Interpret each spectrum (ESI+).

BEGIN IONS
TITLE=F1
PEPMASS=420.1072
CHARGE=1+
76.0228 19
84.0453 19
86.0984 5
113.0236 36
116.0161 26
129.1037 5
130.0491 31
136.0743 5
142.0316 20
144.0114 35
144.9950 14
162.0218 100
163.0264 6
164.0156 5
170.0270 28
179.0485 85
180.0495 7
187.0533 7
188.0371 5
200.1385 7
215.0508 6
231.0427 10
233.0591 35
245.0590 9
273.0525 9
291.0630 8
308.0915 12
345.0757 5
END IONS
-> C15H22N3O9S+; most likely C15H21N3O9S as [M+H]+. No structure assigned. Likely class: Carboxylic acids and derivatives. Observed at 23 s.
Assigned peaks: m/z 345.0757 C13H17N2O7S+ (loss of C2H5NO2); m/z 308.0915 C10H18N3O6S+ (loss of C5H4O3); m/z 291.0630 C10H15N2O6S+ (loss of C5H7NO3); m/z 273.0525 C10H13N2O5S+ (loss of C5H9NO4); m/z 245.0590 C9H13N2O4S+ (loss of C6H9NO5); m/z 233.0591 C8H13N2O4S+ (loss of C7H9NO5); m/z 231.0427 C8H11N2O4S+ (loss of C7H11NO5); m/z 215.0508 C4H11N2O8+; m/z 200.1385 C9H18N3O2+; m/z 188.0371 C7H10NO3S+; m/z 170.0270 C7H8NO2S+; m/z 164.0156 C8H6NOS+; m/z 162.0218 C5H8NO3S+; m/z 144.9950 C5H5O3S+; m/z 144.0114 C5H6NO2S+; m/z 142.0316 C6H8NOS+; m/z 130.0491 C5H8NO3+; m/z 116.0161 C4H6NOS+; m/z 113.0236 C5H5O3+; m/z 84.0453 C4H6NO+

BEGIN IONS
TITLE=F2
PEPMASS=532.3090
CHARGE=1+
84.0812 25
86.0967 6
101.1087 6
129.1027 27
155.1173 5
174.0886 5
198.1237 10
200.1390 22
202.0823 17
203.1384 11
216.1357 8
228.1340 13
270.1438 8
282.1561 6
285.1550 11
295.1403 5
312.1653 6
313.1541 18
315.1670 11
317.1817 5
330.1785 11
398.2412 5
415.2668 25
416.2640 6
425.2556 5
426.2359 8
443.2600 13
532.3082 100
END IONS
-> C22H42N7O8+; most likely C22H41N7O8 as [M+H]+. No structure assigned. Likely class: Carboxylic acids and derivatives. Observed at 24 s.
Assigned peaks: m/z 532.3082 precursor; m/z 443.2600 C19H35N6O6+ (loss of C3H7NO2); m/z 426.2359 C19H32N5O6+ (loss of C3H10N2O2); m/z 415.2668 C18H35N6O5+ (loss of C4H7NO3); m/z 398.2412 C18H32N5O5+ (loss of C4H10N2O3); m/z 317.1817 C13H25N4O5+; m/z 315.1670 C13H23N4O5+; m/z 313.1541 C15H23NO6+•; m/z 270.1438 C12H20N3O4+; m/z 228.1340 C10H18N3O3+; m/z 203.1384 C9H19N2O3+; m/z 200.1390 C9H18N3O2+; m/z 198.1237 C9H16N3O2+; m/z 155.1173 C8H15N2O+; m/z 86.0967 C5H12N+; m/z 84.0812 C5H10N+

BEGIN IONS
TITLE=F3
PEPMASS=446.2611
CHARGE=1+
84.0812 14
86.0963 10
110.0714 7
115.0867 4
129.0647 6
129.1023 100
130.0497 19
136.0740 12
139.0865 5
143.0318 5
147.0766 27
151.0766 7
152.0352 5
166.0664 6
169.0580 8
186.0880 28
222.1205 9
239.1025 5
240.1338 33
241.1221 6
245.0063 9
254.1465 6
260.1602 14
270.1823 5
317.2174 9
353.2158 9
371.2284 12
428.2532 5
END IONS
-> C19H36N5O7+; most likely C19H35N5O7 as [M+H]+. No structure assigned. Observed at 26 s.
Assigned peaks: m/z 371.2284 C17H31N4O5+ (loss of C2H5NO2); m/z 317.2174 C14H29N4O4+ (loss of C5H7NO3); m/z 260.1602 C11H22N3O4+ (loss of C8H14N2O3); m/z 254.1465 C7H20N5O5+ (loss of C12H16O2); m/z 241.1221 C16H17O2+; m/z 240.1338 C11H18N3O3+; m/z 239.1025 C11H15N2O4+; m/z 222.1205 C6H16N5O4+; m/z 186.0880 C7H12N3O3+; m/z 152.0352 C7H6NO3+; m/z 147.0766 C5H11N2O3+; m/z 139.0865 C7H11N2O+; m/z 130.0497 C5H8NO3+; m/z 115.0867 C5H11N2O+; m/z 110.0714 C5H8N3+; m/z 86.0963 C5H12N+; m/z 84.0812 C5H10N+

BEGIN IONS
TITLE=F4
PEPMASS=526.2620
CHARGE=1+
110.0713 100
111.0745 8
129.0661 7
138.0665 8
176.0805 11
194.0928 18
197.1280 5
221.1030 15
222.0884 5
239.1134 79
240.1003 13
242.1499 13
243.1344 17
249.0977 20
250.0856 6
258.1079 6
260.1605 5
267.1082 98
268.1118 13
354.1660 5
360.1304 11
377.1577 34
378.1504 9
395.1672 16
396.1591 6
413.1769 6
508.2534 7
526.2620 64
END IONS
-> C22H36N7O8+; most likely C22H35N7O8 as [M+H]+. No structure assigned. Likely class: Polypeptides. Observed at 36 s.
Chance of each structure for C22H35N7O8 [M+H]+: CC(C)CC(NC(=O)C(CCC(N)=O)NC(=O)C(CCC(=O)O)NC(=O)C(N)Cc1cnc[nH]1)C(=O)O (in silico) 9%; CCC(C)C(NC(=O)C(CCC(N)=O)NC(=O)C(CCC(=O)O)NC(=O)C(N)Cc1cnc[nH]1)C(=O)O (in silico) 5%; other 86%
Assigned peaks: m/z 526.2620 precursor; m/z 508.2534 C22H34N7O7+ (loss of H2O); m/z 413.1769 C16H25N6O7+ (loss of C6H11NO); m/z 395.1672 C16H23N6O6+ (loss of C6H13NO2); m/z 378.1504 C15H20N7O5+ (loss of C7H16O3); m/z 360.1304 C18H20N2O6+•; m/z 354.1660 C16H24N3O6+ (loss of C6H12N4O2); m/z 258.1079 C10H16N3O5+; m/z 250.0856 C16H12NO2+; m/z 242.1499 C11H20N3O3+; m/z 197.1280 C10H17N2O2+; m/z 194.0928 C9H12N3O2+; m/z 176.0805 C7H8N6+•; m/z 138.0665 C6H8N3O+; m/z 129.0661 C5H9N2O2+; m/z 110.0713 C5H8N3+

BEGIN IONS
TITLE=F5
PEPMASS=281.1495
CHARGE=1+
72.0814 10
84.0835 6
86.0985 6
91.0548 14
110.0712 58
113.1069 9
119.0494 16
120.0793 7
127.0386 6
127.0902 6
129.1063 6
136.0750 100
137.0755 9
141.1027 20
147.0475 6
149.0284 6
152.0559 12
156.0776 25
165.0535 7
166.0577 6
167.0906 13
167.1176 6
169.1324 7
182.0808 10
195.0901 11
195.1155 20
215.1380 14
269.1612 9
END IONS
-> C14H21N2O4+; most likely C14H20N2O4 as [M+H]+. No structure assigned. Likely class: Carboxylic acids and derivatives. Observed at 38 s.
Assigned peaks: m/z 215.1380 C10H19N2O3+ (loss of C4H2O); m/z 195.0901 C10H13NO3+•; m/z 182.0808 C9H12NO3+ (loss of C5H9NO); m/z 169.1324 C9H17N2O+ (loss of C5H4O3); m/z 167.1176 C9H15N2O+ (loss of C5H6O3); m/z 165.0535 C9H9O3+ (loss of C5H12N2O); m/z 141.1027 C7H13N2O+ (loss of C7H8O3); m/z 127.0386 C6H7O3+ (loss of C8H14N2O); m/z 119.0494 C8H7O+ (loss of C6H14N2O3); m/z 113.1069 C6H13N2+ (loss of C8H8O4); m/z 91.0548 C7H7+ (loss of C7H14N2O4); m/z 72.0814 C4H10N+

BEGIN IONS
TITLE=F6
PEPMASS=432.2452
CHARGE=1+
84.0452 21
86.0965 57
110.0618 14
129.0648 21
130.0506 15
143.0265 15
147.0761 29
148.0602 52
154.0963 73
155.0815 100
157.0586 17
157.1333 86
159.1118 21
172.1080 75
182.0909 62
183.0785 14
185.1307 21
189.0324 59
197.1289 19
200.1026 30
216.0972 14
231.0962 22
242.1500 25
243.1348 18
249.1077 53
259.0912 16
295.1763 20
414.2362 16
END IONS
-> C18H34N5O7+; most likely C18H33N5O7 as [M+H]+. No structure assigned. Observed at 45 s.
Assigned peaks: m/z 414.2362 C18H32N5O6+ (loss of H2O); m/z 249.1077 C9H17N2O6+ (loss of C9H17N3O); m/z 243.1348 C11H19N2O4+ (loss of C7H15N3O3); m/z 242.1500 C11H20N3O3+ (loss of C7H14N2O4); m/z 216.0972 C8H14N3O4+; m/z 200.1026 C8H14N3O3+; m/z 197.1289 C10H17N2O2+; m/z 183.0785 C11H9N3+•; m/z 172.1080 C7H14N3O2+; m/z 159.1118 C7H15N2O2+; m/z 157.1333 C8H17N2O+; m/z 155.0815 C7H11N2O2+; m/z 148.0602 C5H10NO4+; m/z 147.0761 C5H11N2O3+; m/z 130.0506 C5H8NO3+; m/z 86.0965 C5H12N+; m/z 84.0452 C4H6NO+

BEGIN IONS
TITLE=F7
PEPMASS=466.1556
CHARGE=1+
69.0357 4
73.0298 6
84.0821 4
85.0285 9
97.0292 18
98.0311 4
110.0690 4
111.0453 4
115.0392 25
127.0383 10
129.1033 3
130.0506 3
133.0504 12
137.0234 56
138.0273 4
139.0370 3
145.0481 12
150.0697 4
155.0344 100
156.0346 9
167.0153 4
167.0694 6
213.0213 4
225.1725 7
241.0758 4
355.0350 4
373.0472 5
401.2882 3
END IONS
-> C18H28NO13+; most likely C18H24O13 as [M+NH4]+. No structure assigned. Observed at 49 s.
Assigned peaks: m/z 167.0694 C9H11O3+; m/z 155.0344 C7H7O4+; m/z 137.0234 C7H5O3+; m/z 133.0504 C5H9O4+; m/z 127.0383 C6H7O3+; m/z 115.0392 C5H7O3+; m/z 97.0292 C5H5O2+; m/z 85.0285 C4H5O2+

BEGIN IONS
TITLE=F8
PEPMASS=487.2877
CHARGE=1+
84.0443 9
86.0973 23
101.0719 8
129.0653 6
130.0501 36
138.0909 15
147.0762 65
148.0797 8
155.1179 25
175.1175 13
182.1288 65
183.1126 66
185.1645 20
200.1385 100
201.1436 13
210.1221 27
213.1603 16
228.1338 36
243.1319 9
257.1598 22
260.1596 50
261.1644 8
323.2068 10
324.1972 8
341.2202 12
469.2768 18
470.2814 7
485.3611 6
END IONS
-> C21H39N6O7+; most likely C21H38N6O7 as [M+H]+. No structure assigned. Likely class: Polypeptides. Observed at 67 s.
Chance of each structure for C21H38N6O7 [M+H]+: CC(C)CC(NC(=O)C(NC(=O)C(N)CCC(N)=O)C(C)C)C(=O)NC(CCC(N)=O)C(=O)O (in silico) 11%; CCC(C)C(NC(=O)C(NC(=O)C(N)CCC(N)=O)C(C)C)C(=O)NC(CCC(N)=O)C(=O)O (in silico) 4%; other 85%
Assigned peaks: m/z 469.2768 C21H37N6O6+ (loss of H2O); m/z 260.1596 C11H22N3O4+; m/z 257.1598 C11H21N4O3+; m/z 228.1338 C10H18N3O3+; m/z 213.1603 C11H21N2O2+; m/z 200.1385 C9H18N3O2+; m/z 185.1645 C10H21N2O+; m/z 183.1126 C9H15N2O2+; m/z 182.1288 C9H16N3O+; m/z 155.1179 C8H15N2O+; m/z 147.0762 C5H11N2O3+; m/z 138.0909 C8H12NO+; m/z 130.0501 C5H8NO3+; m/z 129.0653 C5H9N2O2+; m/z 101.0719 C4H9N2O+; m/z 86.0973 C5H12N+; m/z 84.0443 C4H6NO+

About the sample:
Organism: Solanum tuberosum
Acquired on: maXis
Preparation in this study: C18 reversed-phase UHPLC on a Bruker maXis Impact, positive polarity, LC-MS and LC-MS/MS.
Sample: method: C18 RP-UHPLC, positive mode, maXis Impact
Title: Food potato 2018
Keywords: Food, potato
